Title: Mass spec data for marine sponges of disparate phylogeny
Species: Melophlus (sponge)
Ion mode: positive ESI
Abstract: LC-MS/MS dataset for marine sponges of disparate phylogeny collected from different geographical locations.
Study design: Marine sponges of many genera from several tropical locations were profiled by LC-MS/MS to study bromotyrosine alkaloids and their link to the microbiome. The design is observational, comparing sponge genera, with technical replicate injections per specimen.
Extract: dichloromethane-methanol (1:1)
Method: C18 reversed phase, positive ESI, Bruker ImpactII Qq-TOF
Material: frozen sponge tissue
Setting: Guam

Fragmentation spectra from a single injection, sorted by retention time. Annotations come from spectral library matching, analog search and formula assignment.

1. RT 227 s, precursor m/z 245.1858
- major [10-100%]: 245.185 [precursor]	132.101 [C6H14NO2+ (C6H11NO lost)]	86.097 [C5H12N+ (C7H13NO3 lost)]
- minor [0-10%]: 243.133	199.179 [C11H23N2O+ (CH2O2 lost)]	197.128	120.080 [C8H10N+ (C4H15NO3 lost)]	87.099	84.045	70.066 [C4H8N+ (C8H17NO3 lost)]
What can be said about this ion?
[M+H]+, C12H24N2O3, CC(C)CC(N)C(=O)NC(CC(C)C)C(=O)O, Leucylleucine [level 2] Ambiguous: H-Leu-Ile-OH (CCC(C)C(NC(=O)C(N)CC(C)C)C(=O)O) fits too.

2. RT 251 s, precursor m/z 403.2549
- major [10-100%]: 403.254 [precursor]	286.175 [C13H24N3O4+ (C5H11NO2 lost)]	284.196 [C14H26N3O3+ (C4H9NO3 lost)]	234.153	233.149 [C10H21N2O4+ (C8H14N2O2 lost)]	215.139 [C10H19N2O3+ (C8H16N2O3 lost)]	187.108 [C8H15N2O3+]	171.113 [C8H15N2O2+]	159.113 [C7H15N2O2+]	143.118 [C7H15N2O+]	120.066 [C4H10NO3+]	116.071 [C5H10NO2+]	86.097 [C5H12N+]	72.081 [C4H10N+]
Best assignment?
C18H35N4O6+; most likely C18H34N4O6 as [M+H]+. No structure assigned. Estimated probability 0.91.

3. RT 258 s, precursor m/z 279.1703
- major [10-100%]: 279.170 [precursor]	166.086 [C9H12NO2+ (C6H11NO lost)]	121.084	120.081 [C8H10N+ (C7H13NO3 lost)]	86.097 [C5H12N+ (C10H11NO3 lost)]
- minor [0-10%]: 253.166	233.164	132.102	129.103	116.071	103.054 [C8H7+ (C7H16N2O3 lost)]	84.081 [C5H10N+ (C10H13NO3 lost)]	72.081	70.065
What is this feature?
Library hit: H-Leu-Phe-OH; C15H22N2O3; [M+H]+; CC(C)CC(N)C(=O)NC(Cc1ccccc1)C(=O)O. Ambiguous: H-Phe-Leu-OH (CC(C)CC(NC(=O)C(N)Cc1ccccc1)C(=O)O) fits too. Class: Organic acids and derivatives > Carboxylic acids and derivatives.

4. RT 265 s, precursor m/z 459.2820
- major [10-100%]: 459.281 [precursor]	261.144 [C11H21N2O5+ (C10H18N2O2 lost)]	233.112 [C9H17N2O5+]	231.098 [C9H15N2O5+]	227.175 [C12H23N2O2+]	199.180 [C11H23N2O+]	199.145	185.165 [C10H21N2O+]	161.092 [C6H13N2O3+]	144.066 [C6H10NO3+]	116.070 [C5H10NO2+]	86.097 [C5H12N+]	72.081 [C4H10N+]	70.066 [C4H8N+]
What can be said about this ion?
C21H39N4O7+; most likely C21H38N4O7 as [M+H]+. No structure assigned. Estimated probability 0.93.

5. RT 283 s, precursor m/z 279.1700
- major [10-100%]: 279.170 [precursor]	166.086 [C9H12NO2+ (C6H11NO lost)]	120.080 [C8H10N+ (C7H13NO3 lost)]	86.097 [C5H12N+ (C10H11NO3 lost)]
- minor [0-10%]: 233.165	121.084	103.054 [C8H7+ (C7H16N2O3 lost)]	87.100	69.070 [C5H9+]
Best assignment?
C15H22N2O3, seen as [M+H]+. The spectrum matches H-Leu-Phe-OH, CC(C)CC(N)C(=O)NC(Cc1ccccc1)C(=O)O (MSI level 2). No standard was run, so an isomer is possible.

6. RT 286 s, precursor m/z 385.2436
- major [10-100%]: 270.181 [C13H24N3O3+ (C5H9NO2 lost)]	229.154 [C11H21N2O3+ (C7H12N2O2 lost)]	227.174 [C12H23N2O2+ (C6H10N2O3 lost)]	217.154 [C10H21N2O3+ (C8H12N2O2 lost)]	215.139 [C10H19N2O3+ (C8H14N2O2 lost)]	203.139 [C9H19N2O3+ (C9H14N2O2 lost)]	199.180 [C11H23N2O+ (C7H10N2O4 lost)]	171.113 [C8H15N2O2+]	162.076 [C6H12NO4+]	129.102 [C6H13N2O+]	116.070 [C5H10NO2+]	86.097 [C5H12N+]	72.081 [C4H10N+]	70.065 [C4H8N+]
Identity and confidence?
The ion is C18H33N4O5+. Estimated probability 0.97.

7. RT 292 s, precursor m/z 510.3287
- major [10-100%]: 510.329 [precursor]	284.160 [C13H22N3O4+]	214.126	213.123 [C10H17N2O3+]	199.180 [C11H23N2O+]	141.102 [C7H13N2O+]	120.080 [C8H10N+]	116.070 [C5H10NO2+]	86.096 [C5H12N+]	70.065 [C4H8N+]
- minor [0-10%]: 201.124 [C9H17N2O3+]	169.097 [C8H13N2O2+]	136.075 [C8H10NO+]	110.071 [C5H8N3+]
What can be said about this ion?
C25H44N5O6+; most likely C25H43N5O6 as [M+H]+. No structure assigned. Class: Polypeptides. Estimated probability 0.97.

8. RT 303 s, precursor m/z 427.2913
- major [10-100%]: 427.291 [precursor]	312.228 [C16H30N3O3+ (C5H9NO2 lost)]	307.165	229.155 [C11H21N2O3+ (C10H18N2O2 lost)]	215.139 [C10H19N2O3+]	213.160 [C11H21N2O2+]	199.144 [C10H19N2O2+]	185.165 [C10H21N2O+]	171.149 [C9H19N2O+]	120.081 [C8H10N+]	116.071 [C5H10NO2+]	86.097 [C5H12N+]	72.081 [C4H10N+]	70.066 [C4H8N+]
Identity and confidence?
C21H39N4O5+; most likely C21H38N4O5 as [M+H]+. No structure assigned. Estimated probability 0.96.
Candidates for C21H38N4O5 [M+H]+, with the chance of each: CC(C)CC(N)C(=O)NC(C(=O)NC(C(=O)N1CCCC1C(=O)O)C(C)C)C(C)C (in silico) (0.05); CCC(C)C(N)C(=O)NC(C(=O)NC(C(=O)N1CCCC1C(=O)O)C(C)C)C(C)C (in silico) (0.05); something else (0.90)

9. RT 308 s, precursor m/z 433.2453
- major [10-100%]: 433.246 [precursor]	318.181 [C17H24N3O3+ (C5H9NO2 lost)]	264.142	263.139 [C14H19N2O3+ (C8H14N2O2 lost)]	171.113 [C8H15N2O2+]	143.118 [C7H15N2O+]	120.081 [C8H10N+]	116.070 [C5H10NO2+]	86.097 [C5H12N+]	72.081 [C4H10N+]	70.065 [C4H8N+]
- minor [0-10%]: 319.184	217.154 [C10H21N2O3+]	187.144 [C9H19N2O2+]
What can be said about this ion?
C22H33N4O5+; most likely C22H32N4O5 as [M+H]+. No structure assigned. Class: Polypeptides. Estimated probability 0.97.
Candidates for C22H32N4O5 [M+H]+, with the chance of each: CC(N)C(=O)NC(C(=O)NC(Cc1ccccc1)C(=O)N1CCCC1C(=O)O)C(C)C (in silico) (0.14); something else (0.86)

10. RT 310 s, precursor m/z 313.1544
- major [10-100%]: 313.155 [precursor]	144.081 [C10H10N+ (C8H11NO3 lost)]	120.081 [C8H10N+ (C10H11NO3 lost)]
- minor [0-10%]: 171.091 [C11H11N2+ (C7H10O3 lost)]	166.087 [C9H12NO2+ (C9H9NO lost)]	121.084	116.071 [C5H10NO2+ (C13H11NO lost)]	110.072	103.054 [C8H7+]	86.097 [C5H12N+]	72.081	70.066 [C4H8N+]
Annotation?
Phe-Phe, NC(Cc1ccccc1)C(=O)NC(Cc1ccccc1)C(=O)O or a close isomer (C18H20N2O3, [M+H]+). Class: Carboxylic acids and derivatives. Estimated probability 0.93.
Candidates for C18H20N2O3 [M+H]+, with the chance of each: Phe-Phe, NC(Cc1ccccc1)C(=O)NC(Cc1ccccc1)C(=O)O (0.93); something else (0.07)

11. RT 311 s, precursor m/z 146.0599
- major [10-100%]: 146.060 [precursor]	118.065 [C8H8N+ (CO lost)]	117.057 [C8H7N+•]	91.054 [C7H7+ (C2HNO lost)]
- minor [0-10%]: 119.068	92.058	90.046
Best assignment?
The ion is C9H8NO+. Estimated probability 1.00.

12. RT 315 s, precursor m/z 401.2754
- major [10-100%]: 401.276 [precursor]	284.198	270.182	229.155 [C11H21N2O3+ (C8H16N2O2 lost)]	213.159 [C11H21N2O2+ (C8H16N2O3 lost)]	203.139 [C9H19N2O3+ (C10H18N2O2 lost)]	171.113 [C8H15N2O2+]	146.118 [C7H16NO2+]	143.118 [C7H15N2O+]	129.102 [C6H13N2O+]	116.071 [C5H10NO2+]	86.097 [C5H12N+]	72.081 [C4H10N+]	70.066 [C4H8N+]
Identity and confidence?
C19H37N4O5+; most likely C19H36N4O5 as [M+H]+. No structure assigned. Estimated probability 0.92.

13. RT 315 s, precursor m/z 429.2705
- major [10-100%]: 314.208 [C15H28N3O4+ (C5H9NO2 lost)]	307.165	296.197	263.139	229.155 [C11H21N2O3+]	201.124 [C9H17N2O3+]	173.129 [C8H17N2O2+]	162.091 [C10H12NO+]	143.118 [C7H15N2O+]	120.081 [C8H10N+]	116.071 [C5H10NO2+]	86.097 [C5H12N+]	72.081 [C4H10N+]	70.066
Which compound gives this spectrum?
C20H37N4O6+; most likely C20H36N4O6 as [M+H]+. No structure assigned. Estimated probability 0.91.

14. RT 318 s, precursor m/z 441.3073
- major [10-100%]: 441.305 [precursor]	328.223 [C16H30N3O4+ (C6H11NO lost)]	326.243 [C17H32N3O3+ (C5H9NO2 lost)]	310.212 [C16H28N3O3+ (C6H13NO2 lost)]	229.154 [C11H21N2O3+]	227.175 [C12H23N2O2+]	215.138 [C10H19N2O3+]	213.159 [C11H21N2O2+]	199.181 [C11H23N2O+]	187.144 [C9H19N2O2+]	185.164 [C10H21N2O+]	116.071 [C5H10NO2+]	86.097 [C5H12N+]	70.066 [C4H8N+]
What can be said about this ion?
C22H41N4O5+; most likely C22H40N4O5 as [M+H]+. No structure assigned. Estimated probability 0.96.

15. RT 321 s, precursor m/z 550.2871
- major [10-100%]: 550.287 [precursor]	438.234 [C20H32N5O6+ (C6H8O2 lost)]	417.250	380.181 [C18H26N3O6+ (C8H14N2O2 lost)]	281.113 [C13H17N2O5+]	270.181 [C13H24N3O3+]	219.149 [C13H19N2O+]	171.112 [C8H15N2O2+]	143.118 [C7H15N2O+]	120.081 [C8H10N+]	116.071 [C5H10NO2+]	86.097 [C5H12N+]	72.081 [C4H10N+]	70.066 [C4H8N+]
What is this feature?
C26H40N5O8+; most likely C26H39N5O8 as [M+H]+. No structure assigned. Estimated probability 1.00.

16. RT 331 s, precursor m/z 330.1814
- major [10-100%]: 330.181 [precursor]	313.155 [C18H21N2O3+ (NH3 lost)]	171.091 [C11H11N2+ (C7H13NO3 lost)]	145.084	144.081 [C10H10N+ (C8H14N2O3 lost)]
- minor [0-10%]: 182.060 [C12H8NO+ (C6H16N2O2 lost)]	173.107	170.060 [C11H8NO+ (C7H16N2O2 lost)]	156.081 [C11H10N+ (C7H14N2O3 lost)]	154.065 [C11H8N+ (C7H16N2O3 lost)]	141.102 [C7H13N2O+ (C11H11NO2 lost)]	113.107 [C6H13N2+]	86.097	85.040
Which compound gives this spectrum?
C18H24N3O3+; most likely C18H23N3O3 as [M+H]+. No structure assigned. Class: Carboxylic acids and derivatives. Estimated probability 1.00.
Candidates for C18H23N3O3 [M+H]+, with the chance of each: CC(C)CC(NC(=O)C1Cc2c([nH]c3ccccc23)CN1)C(=O)O (in silico) (0.10); CCC(C)C(NC(=O)C1Cc2c([nH]c3ccccc23)CN1)C(=O)O (in silico) (0.03); something else (0.87)

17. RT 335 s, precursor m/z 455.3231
- major [10-100%]: 455.322 [precursor]	340.259 [C18H34N3O3+ (C5H9NO2 lost)]	229.155 [C11H21N2O3+]	227.175 [C12H23N2O2+]	199.180 [C11H23N2O+]	116.070 [C5H10NO2+]	86.097 [C5H12N+]	70.065 [C4H8N+]
- minor [0-10%]: 341.262	231.170 [C11H23N2O3+]	230.157	228.178	120.080 [C8H10N+]	84.081 [C5H10N+]
Annotation?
C23H43N4O5+; most likely C23H42N4O5 as [M+H]+. No structure assigned. Estimated probability 0.98.

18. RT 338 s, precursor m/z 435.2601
- major [10-100%]: 435.260 [precursor]	271.184	270.181 [C13H24N3O3+ (C9H11NO2 lost)]	266.157	265.154 [C14H21N2O3+ (C8H14N2O2 lost)]	225.160 [C12H21N2O2+]	171.112 [C8H15N2O2+]	166.086 [C9H12NO2+]	143.118 [C7H15N2O+]	120.081 [C8H10N+]	86.096 [C5H12N+]	72.081 [C4H10N+]
- minor [0-10%]: 144.121	116.071 [C5H10NO2+]
Which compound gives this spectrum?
C22H35N4O5+; most likely C22H34N4O5 as [M+H]+. No structure assigned. Class: Polypeptides. Estimated probability 0.99.

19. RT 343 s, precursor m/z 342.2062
- major [10-100%]: 342.206 [precursor]	324.195 [C21H26NO2+ (H2O lost)]	226.122 [C15H16NO+ (C6H12O2 lost)]	198.128 [C14H16N+ (C7H12O3 lost)]	83.049 [C5H7O+]
- minor [0-10%]: 242.153 [C16H20NO+ (C5H8O2 lost)]	224.143 [C16H18N+ (C5H10O3 lost)]	208.112 [C15H14N+ (C6H14O3 lost)]	200.142 [C14H18N+ (C7H10O3 lost)]	184.112 [C13H14N+ (C8H14O3 lost)]	183.104 [C13H13N+•]	172.076 [C11H10NO+ (C10H18O2 lost)]	144.080 [C10H10N+ (C11H18O3 lost)]	86.097 [C5H12N+]
Best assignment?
Ion formula probably C21H28NO3+. Estimated probability 0.63.

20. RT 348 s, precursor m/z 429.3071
- major [10-100%]: 429.307 [precursor]	284.197 [C14H26N3O3+ (C7H15NO2 lost)]	218.158	217.155 [C10H21N2O3+]	213.160 [C11H21N2O2+]	185.165 [C10H21N2O+]	146.117 [C7H16NO2+]	86.097 [C5H12N+]	72.081 [C4H10N+]
- minor [0-10%]: 285.200	243.170 [C12H23N2O3+ (C9H18N2O2 lost)]	214.162	157.133 [C8H17N2O+]	143.118 [C7H15N2O+]
Annotation?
C21H41N4O5+; most likely C21H40N4O5 as [M+H]+. No structure assigned. Class: Polypeptides. Estimated probability 0.91.

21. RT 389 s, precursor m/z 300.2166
- major [10-100%]: 300.216 [precursor]	241.143 [C13H21O4+ (C3H9N lost)]	200.164 [C11H22NO2+ (C5H8O2 lost)]	85.028 [C4H5O2+]
- minor [0-10%]: 154.158 [C10H20N+ (C6H10O4 lost)]	139.111 [C9H15O+ (C7H15NO3 lost)]
Which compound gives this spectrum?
The ion is C16H30NO4+. Class: Fatty Acyls. Estimated probability 0.99.

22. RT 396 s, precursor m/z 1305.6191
- major [10-100%]: 499.185	498.182	336.129 [C13H22NO9+]	204.086 [C8H14NO5+]
- minor [0-10%]: 1305.625 [precursor]	630.225	594.204	468.172	432.151	300.108 [C13H18NO7+]	205.090	186.076 [C8H12NO4+]	168.065 [C8H10NO3+]	126.055 [C6H8NO2+]
Which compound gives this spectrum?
Level 3: related to the [M+H]+ ion of Sarasinoside E, CC(=O)NC1C(OC2COC(OC3CCC4(C)C5CC(O)C6(C)C(=C5CCC4(O)C3(C)C)CCC6C(C)CC(=O)C=C(C)C)C(OC3OC(COC4OCC(O)C(O)C4OC4OC(CO)C(O)C(O)C4O)C(O)C(O)C3NC(C)=O)C2O)OC(CO)C(O)C1O, with +O -H2 (+13.9793 Da). Formula C61H96N2O28, [M+H]+. Likely change: CH2 oxidized to a carbonyl.

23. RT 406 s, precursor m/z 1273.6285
- major [10-100%]: 630.224	498.182	336.129 [C13H22NO9+]	205.090	204.086 [C8H14NO5+]	186.076 [C8H12NO4+]	168.065 [C8H10NO3+]	126.055 [C6H8NO2+]
- minor [0-10%]: 1273.631 [precursor]	594.203	499.185	468.171	300.107 [C13H18NO7+]	138.055 [C7H8NO2+]
Best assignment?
The ion is C61H97N2O26+. Class: Organooxygen compounds. Estimated probability 0.95.

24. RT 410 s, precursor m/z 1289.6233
- major [10-100%]: 498.181	336.129 [C13H22NO9+]	204.086 [C8H14NO5+]	186.076 [C8H12NO4+]
- minor [0-10%]: 630.224	594.203	499.185	468.171	432.150 [C18H26NO11+]	300.107 [C13H18NO7+]	205.089	168.065 [C8H10NO3+]	138.054 [C7H8NO2+]	126.055 [C6H8NO2+]
Best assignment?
The ion is C61H97N2O27+. Estimated probability 0.93.

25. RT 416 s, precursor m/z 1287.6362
- major [10-100%]: 630.223	498.181 [C19H32NO14+]	336.128 [C13H22NO9+]	204.086 [C8H14NO5+]	186.075 [C8H12NO4+]	168.065 [C8H10NO3+]
- minor [0-10%]: 594.202	499.185	468.171	437.341	300.107 [C13H18NO7+]	205.089	138.054 [C7H8NO2+]	126.054 [C6H8NO2+]
Annotation?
The ion is C62H99N2O26+. Estimated probability 1.00.

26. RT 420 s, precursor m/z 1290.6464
- major [10-100%]: 630.224	594.203	499.185	498.182	336.129 [C13H22NO9+]	204.086 [C8H14NO5+]	186.076 [C8H12NO4+]
- minor [0-10%]: 1288.652	1287.648	1084.569	437.341 [C30H45O2+]	205.090	168.065 [C8H10NO3+]	126.055 [C6H8NO2+]
What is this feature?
The ion is C62H100NO27+. Another ion of the same compound would help confirm this. Estimated probability 0.97.

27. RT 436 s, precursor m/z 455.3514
- major [10-100%]: 438.345	437.341 [C30H45O2+ (H2O lost)]	419.331 [C30H43O+ (2 H2O lost)]	229.195 [C17H25+]	189.163 [C14H21+]	179.106 [C11H15O2+]	137.095 [C9H13O+]	135.116 [C10H15+]	133.101 [C10H13+]	121.101 [C9H13+]	119.085 [C9H11+]	109.101 [C8H13+]	107.085 [C8H11+]	95.085 [C7H11+]
Identity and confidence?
The ion is C30H47O3+. Class: Prenol lipids. Estimated probability 1.00.

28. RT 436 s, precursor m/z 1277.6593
- major [10-100%]: 498.181 [C19H32NO14+]	336.128 [C13H22NO9+]	204.086 [C8H14NO5+]	186.075 [C8H12NO4+]	168.065 [C8H10NO3+]
- minor [0-10%]: 631.227	630.223	594.202	499.185	468.170 [C18H30NO13+]	300.107 [C13H18NO7+]	205.089	138.054 [C7H8NO2+]	126.054 [C6H8NO2+]
Annotation?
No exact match. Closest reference: Sarasinoside M2, CC(=O)NC1C(OC2COC(OC3CCC4(C)C5=CCC6(C)C(=C(CCC4C3(C)C)O5)CCC6C(C)CC(=O)C=C(C)C)C(OC3OC(COC4OCC(O)C(O)C4OC4OC(CO)C(O)C(O)C4O)C(O)C(O)C3NC(C)=O)C2O)OC(CO)C(O)C1O ([M+H]+ 1273.6324), shifted by +4.0313 (+H4). That gives C61H100N2O26 ([M+H]+). Suggests four more hydrogens.

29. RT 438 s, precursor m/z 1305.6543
- major [10-100%]: 498.181	336.128 [C13H22NO9+]	204.086 [C8H14NO5+]	186.075 [C8H12NO4+]	168.065 [C8H10NO3+]
- minor [0-10%]: 630.223	594.203	499.185	432.149	337.131	300.107 [C13H18NO7+]	205.089	138.054 [C7H8NO2+]	126.054 [C6H8NO2+]
Annotation?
The ion is C62H101N2O27+. Estimated probability 0.98.

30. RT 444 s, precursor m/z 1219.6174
- major [10-100%]: 630.224	498.182	336.129 [C13H22NO9+]	205.089	204.086 [C8H14NO5+]	186.075 [C8H12NO4+]	168.065 [C8H10NO3+]	126.055 [C6H8NO2+]
- minor [0-10%]: 1016.543	631.228	594.203	499.185	300.108 [C13H18NO7+]	138.054 [C7H8NO2+]
What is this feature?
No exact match. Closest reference: Sarasinoside G, CC(=O)NC1C(OC2COC(OC3CCC4(C)C5=CCC6(C)C(C(C)CC(=O)C=C(C)C)CCC6(C)C5CCC4C3(C)C)C(OC3OC(COC4OCC(O)C(O)C4OC4OC(CO)C(O)C(O)C4O)C(O)C(O)C3NC(C)=O)C2O)OC(CO)C(O)C1O ([M+H]+ 1273.6688), shifted by -54.0470 (-C4H6). Likely C58H94N2O25, observed as [M+H]+.
